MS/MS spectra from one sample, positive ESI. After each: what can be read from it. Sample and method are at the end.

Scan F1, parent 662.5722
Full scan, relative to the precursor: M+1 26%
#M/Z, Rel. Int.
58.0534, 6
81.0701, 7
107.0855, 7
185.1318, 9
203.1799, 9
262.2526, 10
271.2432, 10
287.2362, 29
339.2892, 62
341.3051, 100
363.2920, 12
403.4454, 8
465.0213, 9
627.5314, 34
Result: Level 3: DG 38:4 | C41H72O5 | [M+NH4]+. It comes off at 10.4 min. CE 22.5.
Assigned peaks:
- 81.0701 = C6H9+
- 107.0855 = C8H11+
- 185.1318 = C14H17+
- 203.1799 = C15H23+
- 262.2526 = C18H32N+
- 271.2432 = C20H31+
- 287.2362 = C20H31O+
- 339.2892 = C21H39O3+
- 341.3051 = C21H41O3+
- 363.2920 = C26H37N+•
- 627.5314 = C41H71O4+ loss of H2O + NH3

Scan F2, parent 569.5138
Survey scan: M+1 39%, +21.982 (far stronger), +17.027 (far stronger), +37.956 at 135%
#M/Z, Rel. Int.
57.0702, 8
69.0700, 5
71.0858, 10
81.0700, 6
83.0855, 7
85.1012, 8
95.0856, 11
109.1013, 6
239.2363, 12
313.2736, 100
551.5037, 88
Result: C35H68O5, [M+H]+: DG 16:0_16:0 or an isomer (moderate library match). The spectrum gives chain length, not branching or attachment site. Belongs to diacylglycerol. It comes off at 10.4 min. CE 22.5.
Assigned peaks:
- 57.0702 = C4H9+
- 71.0858 = C5H11+
- 81.0700 = C6H9+
- 83.0855 = C6H11+
- 85.1012 = C6H13+
- 95.0856 = C7H11+
- 109.1013 = C8H13+
- 239.2363 = C16H31O+
- 313.2736 = C19H37O3+
- 551.5037 = C35H67O4+ loss of H2O

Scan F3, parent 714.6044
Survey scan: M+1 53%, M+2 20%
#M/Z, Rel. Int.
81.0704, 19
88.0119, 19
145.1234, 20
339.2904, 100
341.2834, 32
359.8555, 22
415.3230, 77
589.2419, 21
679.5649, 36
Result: diacylglycerol; DG 18:1_24:5; C45H76O5; [M+NH4]+. Chain lengths come from the fragments; sn-positions and double-bond positions are open. It comes off at 10.4 min. CE 22.5.
Assigned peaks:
- 81.0704 = C6H9+
- 339.2904 = C21H39O3+
- 341.2834 = C24H37O+
- 415.3230 = C27H43O3+
- 679.5649 = C45H75O4+ loss of H2O + NH3

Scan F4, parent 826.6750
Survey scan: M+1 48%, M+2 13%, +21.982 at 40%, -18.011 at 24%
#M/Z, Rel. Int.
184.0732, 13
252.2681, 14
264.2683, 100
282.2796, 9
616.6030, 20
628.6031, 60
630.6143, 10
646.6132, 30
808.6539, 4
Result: Lipid HexCer 42:2;O3 (C48H91NO9, [M+H]+); chains and positions are not fixed. Estimated probability 0.96. It comes off at 10.4 min. CE 22.5.
Assigned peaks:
- 184.0732 = C9H12O4+•
- 252.2681 = C17H34N+
- 264.2683 = C18H34N+
- 282.2796 = C18H36NO+
- 616.6030 = C41H78NO2+
- 628.6031 = C42H78NO2+
- 646.6132 = C42H80NO3+

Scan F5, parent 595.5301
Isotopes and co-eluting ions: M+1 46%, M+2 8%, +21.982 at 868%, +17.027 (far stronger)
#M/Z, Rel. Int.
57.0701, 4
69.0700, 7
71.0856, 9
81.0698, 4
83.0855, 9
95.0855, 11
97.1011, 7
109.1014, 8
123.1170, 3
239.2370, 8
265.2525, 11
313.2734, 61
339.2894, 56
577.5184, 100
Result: The ion is C37H71O5+. Likely class: Glycerolipids. Estimated probability 1.00. It comes off at 10.4 min. CE 22.5.
Assigned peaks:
- 69.0700 = C5H9+
- 71.0856 = C5H11+
- 81.0698 = C6H9+
- 83.0855 = C6H11+
- 95.0855 = C7H11+
- 97.1011 = C7H13+
- 109.1014 = C8H13+
- 239.2370 = C16H31O+
- 265.2525 = C18H33O+
- 313.2734 = C19H37O3+
- 339.2894 = C21H39O3+
- 577.5184 = C37H69O4+ loss of H2O

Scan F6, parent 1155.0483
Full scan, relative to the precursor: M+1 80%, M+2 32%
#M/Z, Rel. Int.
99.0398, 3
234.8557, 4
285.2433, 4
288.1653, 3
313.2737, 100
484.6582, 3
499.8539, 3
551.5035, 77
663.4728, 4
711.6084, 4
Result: Ion formula probably C70H140NO10+. It comes off at 10.4 min. CE 22.5.
Assigned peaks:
- 313.2737 = C19H37O3+

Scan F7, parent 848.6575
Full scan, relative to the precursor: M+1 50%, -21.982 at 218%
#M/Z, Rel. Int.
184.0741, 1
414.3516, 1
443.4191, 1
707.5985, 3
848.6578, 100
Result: Lipid HexCer 42:2;O3 (C48H91NO9, [M+Na]+); chains and positions are not fixed. This ion alone may not settle the call. Estimated probability 0.90. It comes off at 10.5 min. CE 22.5.
Assigned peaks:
- 414.3516 = C28H46O2+•
- 848.6578 = C48H91NNaO9+ (precursor)

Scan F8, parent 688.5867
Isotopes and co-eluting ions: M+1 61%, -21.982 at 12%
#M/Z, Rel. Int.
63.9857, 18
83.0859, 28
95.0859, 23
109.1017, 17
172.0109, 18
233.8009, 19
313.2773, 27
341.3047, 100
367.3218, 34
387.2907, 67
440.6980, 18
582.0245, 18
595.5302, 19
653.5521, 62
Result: The ion is C43H78NO5+. Likely class: Glycerolipids. Estimated probability 1.00. It comes off at 10.5 min. CE 22.5.
Assigned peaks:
- 83.0859 = C6H11+
- 95.0859 = C7H11+
- 109.1017 = C8H13+
- 313.2773 = C22H35N+•
- 341.3047 = C21H41O3+
- 367.3218 = C23H43O3+
- 387.2907 = C25H39O3+
- 595.5302 = C37H71O5+ loss of C6H7N
- 653.5521 = C43H73O4+ loss of H2O + NH3

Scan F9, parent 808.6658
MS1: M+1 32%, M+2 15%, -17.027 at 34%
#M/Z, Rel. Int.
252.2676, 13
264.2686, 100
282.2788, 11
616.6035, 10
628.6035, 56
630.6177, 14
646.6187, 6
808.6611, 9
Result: Lipid: HexCer 18:1;O2/24:2 (C48H89NO8, [M+H]+). It comes off at 10.5 min. CE 22.5.
Assigned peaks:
- 252.2676 = C17H34N+
- 264.2686 = C18H34N+
- 282.2788 = C18H36NO+
- 616.6035 = C41H78NO2+
- 628.6035 = C42H78NO2+
- 630.6177 = C42H80NO2+
- 808.6611 = C48H90NO8+ (precursor)

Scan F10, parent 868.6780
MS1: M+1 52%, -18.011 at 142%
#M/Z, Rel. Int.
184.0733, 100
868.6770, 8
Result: [M+H]+ of PC 42:3, C50H94NO8P (rule-based lipid annotation). It comes off at 10.5 min. CE 22.5.
Assigned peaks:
- 184.0733 = C5H15NO4P+
- 868.6770 = C50H95NO8P+ (precursor)

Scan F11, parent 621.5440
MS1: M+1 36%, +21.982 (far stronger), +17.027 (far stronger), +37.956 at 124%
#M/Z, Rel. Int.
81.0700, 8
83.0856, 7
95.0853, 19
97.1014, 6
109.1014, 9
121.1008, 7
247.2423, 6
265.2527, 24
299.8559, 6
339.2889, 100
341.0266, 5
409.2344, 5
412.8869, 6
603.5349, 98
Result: Ion C39H73O5+, likely [M+H]+ of C39H72O5; structure open. Likely class: Glycerolipids. Estimated probability 0.97. It comes off at 10.5 min. CE 22.5.
Assigned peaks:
- 81.0700 = C6H9+
- 83.0856 = C6H11+
- 95.0853 = C7H11+
- 97.1014 = C7H13+
- 109.1014 = C8H13+
- 121.1008 = C9H13+
- 247.2423 = C18H31+
- 265.2527 = C18H33O+
- 339.2889 = C21H39O3+
- 603.5349 = C39H71O4+ loss of H2O

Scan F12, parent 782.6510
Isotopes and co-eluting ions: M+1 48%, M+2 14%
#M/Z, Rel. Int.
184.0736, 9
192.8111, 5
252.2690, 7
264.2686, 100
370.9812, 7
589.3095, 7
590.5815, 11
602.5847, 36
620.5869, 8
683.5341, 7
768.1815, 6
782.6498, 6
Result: Head-group and chain ions give hexosylceramide: HexCer 18:1;O2/22:1, C46H87NO8, [M+H]+. It comes off at 10.5 min. CE 22.5.
Assigned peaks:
- 252.2690 = C17H34N+
- 264.2686 = C18H34N+
- 590.5815 = C43H74+•
- 602.5847 = C40H76NO2+
- 782.6498 = C46H88NO8+ (precursor)

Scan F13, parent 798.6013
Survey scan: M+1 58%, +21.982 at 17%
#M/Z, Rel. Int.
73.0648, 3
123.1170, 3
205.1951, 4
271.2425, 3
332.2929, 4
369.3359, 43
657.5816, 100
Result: PE 40:3, C45H84NO8P, [M+H]+; phosphatidylethanolamine by its class-specific fragments. It comes off at 10.5 min. CE 22.5.
Assigned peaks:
- 205.1951 = C15H25+
- 369.3359 = C23H45O3+
- 657.5816 = C43H77O4+

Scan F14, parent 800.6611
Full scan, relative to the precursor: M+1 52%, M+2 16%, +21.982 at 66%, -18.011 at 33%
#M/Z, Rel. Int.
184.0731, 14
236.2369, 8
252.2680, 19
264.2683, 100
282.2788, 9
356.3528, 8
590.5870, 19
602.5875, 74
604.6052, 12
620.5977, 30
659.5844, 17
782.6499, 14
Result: Ion C46H90NO9+, likely [M+H]+ of C46H89NO9; structure open. Likely class: Fatty Acyls. Estimated probability 0.94. It comes off at 10.5 min. CE 22.5.
Assigned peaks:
- 184.0731 = C9H12O4+•
- 236.2369 = C16H30N+
- 252.2680 = C17H34N+
- 264.2683 = C18H34N+
- 282.2788 = C18H36NO+
- 356.3528 = C22H46NO2+
- 590.5870 = C39H76NO2+
- 602.5875 = C40H76NO2+
- 604.6052 = C40H78NO2+
- 620.5977 = C40H78NO3+
- 659.5844 = C39H79O7+
- 782.6499 = C46H88NO8+ loss of H2O

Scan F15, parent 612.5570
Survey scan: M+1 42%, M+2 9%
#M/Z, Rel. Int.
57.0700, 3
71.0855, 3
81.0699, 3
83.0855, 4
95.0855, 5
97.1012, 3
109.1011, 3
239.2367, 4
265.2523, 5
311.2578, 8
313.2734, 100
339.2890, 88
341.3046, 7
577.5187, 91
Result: [M+NH4]+ of DG 16:0_18:1, C37H70O5 (rule-based lipid annotation). It comes off at 10.5 min. CE 22.5.
Assigned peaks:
- 83.0855 = C6H11+
- 95.0855 = C7H11+
- 265.2523 = C18H33O+
- 311.2578 = C19H35O3+
- 313.2734 = C19H37O3+
- 339.2890 = C21H39O3+
- 341.3046 = C21H41O3+
- 577.5187 = C37H69O4+ loss of H2O + NH3

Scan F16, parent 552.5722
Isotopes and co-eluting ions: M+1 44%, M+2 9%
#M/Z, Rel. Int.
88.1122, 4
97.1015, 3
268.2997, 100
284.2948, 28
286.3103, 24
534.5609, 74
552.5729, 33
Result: Ion C36H74NO2+, likely [M+H]+ of C36H73NO2; structure open. Estimated probability 0.97. It comes off at 10.5 min. CE 22.5.
Possible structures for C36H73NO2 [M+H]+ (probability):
- 0.30 N-[(2S,3R)-3-hydroxyoctadecan-2-yl]octadecanamide, CCCCCCCCCCCCCCCCCC(=O)NC(C)C(O)CCCCCCCCCCCCCCC
- 0.04 N-(12-hydroxyoctadecyl)octadecanamide, CCCCCCCCCCCCCCCCCC(=O)NCCCCCCCCCCCC(O)CCCCCC
- 0.66 something else
Assigned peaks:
- 88.1122 = C5H14N+
- 268.2997 = C18H38N+
- 284.2948 = C18H38NO+
- 286.3103 = C18H40NO+
- 534.5609 = C36H72NO+ loss of H2O
- 552.5729 = C36H74NO2+ (precursor)

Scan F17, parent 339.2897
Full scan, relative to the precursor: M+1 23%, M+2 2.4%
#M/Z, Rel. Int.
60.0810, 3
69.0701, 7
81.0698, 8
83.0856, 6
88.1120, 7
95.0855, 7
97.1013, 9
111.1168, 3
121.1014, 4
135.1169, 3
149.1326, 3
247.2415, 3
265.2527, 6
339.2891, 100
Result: The ion is C21H39O3+. Likely class: Glycerolipids. Possibly formed in the source. Estimated probability 1.00. Possibly an in-source product of F11. It comes off at 10.6 min. CE 22.5.
Assigned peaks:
- 69.0701 = C5H9+
- 81.0698 = C6H9+
- 83.0856 = C6H11+
- 95.0855 = C7H11+
- 97.1013 = C7H13+
- 111.1168 = C8H15+
- 121.1014 = C9H13+
- 135.1169 = C10H15+
- 149.1326 = C11H17+
- 247.2415 = C18H31+ loss of C3H8O3
- 265.2527 = C18H33O+ loss of C3H6O2
- 339.2891 = C21H39O3+ (precursor)

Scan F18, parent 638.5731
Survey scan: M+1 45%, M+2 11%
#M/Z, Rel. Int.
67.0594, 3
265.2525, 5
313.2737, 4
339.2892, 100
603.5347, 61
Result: Level 3: DG 18:1_18:1 | C39H72O5 | [M+NH4]+. It comes off at 10.6 min. CE 22.5.
Assigned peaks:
- 265.2525 = C18H33O+
- 339.2892 = C21H39O3+
- 603.5347 = C39H71O4+ loss of H2O + NH3

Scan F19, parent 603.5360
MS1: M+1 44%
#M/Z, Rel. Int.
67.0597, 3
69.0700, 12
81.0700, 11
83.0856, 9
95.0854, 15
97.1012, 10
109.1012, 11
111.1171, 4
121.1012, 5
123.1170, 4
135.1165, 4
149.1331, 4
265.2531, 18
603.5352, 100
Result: The ion is C39H71O4+. Likely class: Glycerolipids. Estimated probability 1.00. Possibly an in-source product of F18. It comes off at 10.6 min. CE 22.5.
Assigned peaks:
- 69.0700 = C5H9+
- 81.0700 = C6H9+
- 83.0856 = C6H11+
- 95.0854 = C7H11+
- 97.1012 = C7H13+
- 109.1012 = C8H13+
- 111.1171 = C8H15+
- 121.1012 = C9H13+
- 123.1170 = C9H15+
- 135.1165 = C10H15+
- 149.1331 = C11H17+
- 265.2531 = C18H33O+
- 603.5352 = C39H71O4+ (precursor)

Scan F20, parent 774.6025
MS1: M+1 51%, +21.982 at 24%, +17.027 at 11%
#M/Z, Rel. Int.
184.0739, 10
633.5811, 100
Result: The ion is C43H85NO8P+. Likely class: Glycerophospholipids. Estimated probability 0.96. It comes off at 10.6 min. CE 22.5.
Assigned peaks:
- 184.0739 = C5H15NO4P+
- 633.5811 = C41H77O4+

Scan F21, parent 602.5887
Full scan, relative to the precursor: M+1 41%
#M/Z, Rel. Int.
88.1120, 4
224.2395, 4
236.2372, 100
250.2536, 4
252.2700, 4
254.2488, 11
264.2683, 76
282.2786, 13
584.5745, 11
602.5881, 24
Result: The ion is C40H76NO2+. Likely class: Sphingolipids. Estimated probability 0.98. It comes off at 10.6 min. CE 22.5.
Assigned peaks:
- 236.2372 = C16H30N+
- 252.2700 = C17H34N+
- 254.2488 = C16H32NO+
- 264.2683 = C18H34N+
- 282.2786 = C18H36NO+
- 584.5745 = C40H74NO+ loss of H2O
- 602.5881 = C40H76NO2+ (precursor)

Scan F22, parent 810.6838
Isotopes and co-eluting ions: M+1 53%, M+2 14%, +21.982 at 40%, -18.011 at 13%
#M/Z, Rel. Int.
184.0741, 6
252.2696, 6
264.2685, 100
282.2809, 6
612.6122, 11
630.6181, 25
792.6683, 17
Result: Fragments are those of a hexosylceramide. Mass fits HexCer 18:1;O2/24:1, C48H91NO8, as [M+H]+. It comes off at 10.6 min. CE 22.5.
Assigned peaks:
- 252.2696 = C17H34N+
- 264.2685 = C18H34N+
- 630.6181 = C42H80NO2+
- 792.6683 = C48H90NO7+ loss of H2O

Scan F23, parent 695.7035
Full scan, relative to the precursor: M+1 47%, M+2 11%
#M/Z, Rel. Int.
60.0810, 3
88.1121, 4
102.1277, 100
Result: Best formula C44H90N2O3 as [M+H]+; not identified further. It comes off at 10.6 min. CE 22.5.
Assigned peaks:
- 102.1277 = C6H16N+

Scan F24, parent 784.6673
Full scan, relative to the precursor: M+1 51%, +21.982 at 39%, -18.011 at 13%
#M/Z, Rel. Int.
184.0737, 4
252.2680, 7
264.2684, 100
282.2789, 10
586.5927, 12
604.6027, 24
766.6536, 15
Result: hexosylceramide; HexCer 18:1;O2/22:0; C46H89NO8; [M+H]+. It comes off at 10.7 min. CE 22.5.
Assigned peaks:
- 252.2680 = C17H34N+
- 264.2684 = C18H34N+
- 282.2789 = C18H36NO+
- 586.5927 = C40H76NO+
- 604.6027 = C40H78NO2+
- 766.6536 = C46H88NO7+ loss of H2O

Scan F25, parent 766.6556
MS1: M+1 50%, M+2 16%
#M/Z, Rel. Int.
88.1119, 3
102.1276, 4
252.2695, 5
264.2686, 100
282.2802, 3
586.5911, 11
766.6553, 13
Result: Ion C46H88NO7+, likely [M+H-H2O]+ of C46H89NO8; structure open. Estimated probability 0.96. It comes off at 10.7 min. CE 22.5.
Assigned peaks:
- 102.1276 = C6H16N+
- 252.2695 = C17H34N+
- 264.2686 = C18H34N+
- 586.5911 = C40H76NO+
- 766.6553 = C46H88NO7+ (precursor)

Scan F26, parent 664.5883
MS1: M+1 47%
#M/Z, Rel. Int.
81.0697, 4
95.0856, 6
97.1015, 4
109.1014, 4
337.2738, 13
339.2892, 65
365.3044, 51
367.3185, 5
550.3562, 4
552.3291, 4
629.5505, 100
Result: Lipid: DG 18:1_20:2 (C41H74O5, [M+NH4]+). It comes off at 10.7 min. CE 22.5.
Assigned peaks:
- 81.0697 = C6H9+
- 95.0856 = C7H11+
- 97.1015 = C7H13+
- 337.2738 = C21H37O3+
- 339.2892 = C21H39O3+
- 365.3044 = C23H41O3+
- 367.3185 = C23H43O3+
- 629.5505 = C41H73O4+ loss of H2O + NH3

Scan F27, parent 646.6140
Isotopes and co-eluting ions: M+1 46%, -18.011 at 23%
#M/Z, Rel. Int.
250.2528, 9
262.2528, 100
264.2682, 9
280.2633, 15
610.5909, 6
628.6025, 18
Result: Ion C42H80NO3+, likely [M+H]+ of C42H79NO3; structure open. Likely class: Fatty Acyls. Estimated probability 0.98. It comes off at 10.7 min. CE 22.5.
Assigned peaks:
- 250.2528 = C17H32N+
- 262.2528 = C18H32N+
- 264.2682 = C18H34N+
- 280.2633 = C18H34NO+
- 610.5909 = C42H76NO+ loss of 2 H2O
- 628.6025 = C42H78NO2+ loss of H2O

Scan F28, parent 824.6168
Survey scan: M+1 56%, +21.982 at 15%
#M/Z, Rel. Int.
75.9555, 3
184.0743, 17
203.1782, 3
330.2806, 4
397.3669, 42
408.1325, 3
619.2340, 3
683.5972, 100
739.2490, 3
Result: The ion is C47H87NO8P+. Likely class: Glycerophospholipids. Estimated probability 1.00. It comes off at 10.7 min. CE 22.5.
Assigned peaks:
- 184.0743 = C5H15NO4P+
- 397.3669 = C25H49O3+
- 683.5972 = C45H79O4+

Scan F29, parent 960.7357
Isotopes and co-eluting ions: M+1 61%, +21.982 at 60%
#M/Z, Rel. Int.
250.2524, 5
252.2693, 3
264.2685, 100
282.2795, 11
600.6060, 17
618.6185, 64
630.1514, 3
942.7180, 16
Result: Ion C53H102NO13+, likely [M+H]+ of C53H101NO13; structure open. Likely class: Sphingolipids. Estimated probability 0.99. It comes off at 10.8 min. CE 22.5.
Assigned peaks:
- 250.2524 = C17H32N+
- 264.2685 = C18H34N+
- 282.2795 = C18H36NO+
- 600.6060 = C41H78NO+
- 618.6185 = C41H80NO2+

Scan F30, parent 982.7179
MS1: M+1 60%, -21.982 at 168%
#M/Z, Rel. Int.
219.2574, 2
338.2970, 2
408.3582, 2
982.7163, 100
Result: Lipid Hex2Cer 41:1;O2 (C53H101NO13, [M+Na]+); chains and positions are not fixed. This ion alone may not settle the call. Estimated probability 0.93. It comes off at 10.8 min. CE 22.5.
Assigned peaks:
- 338.2970 = C25H38+•
- 408.3582 = C27H47NNa+
- 982.7163 = C53H101NNaO13+ (precursor)

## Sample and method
Source: Homo sapiens
Instrument: Thermo Q Exactive Orbitrap
Time: 24 h
Strain: HepG2
Material: HepG2 cells
Method: Reversed phase; Acquity CSH C18 (100 x 2.1mm, 1.7um)
Treatment: desaturase inhibitor
Sample metadata: variable: SDC_i
Data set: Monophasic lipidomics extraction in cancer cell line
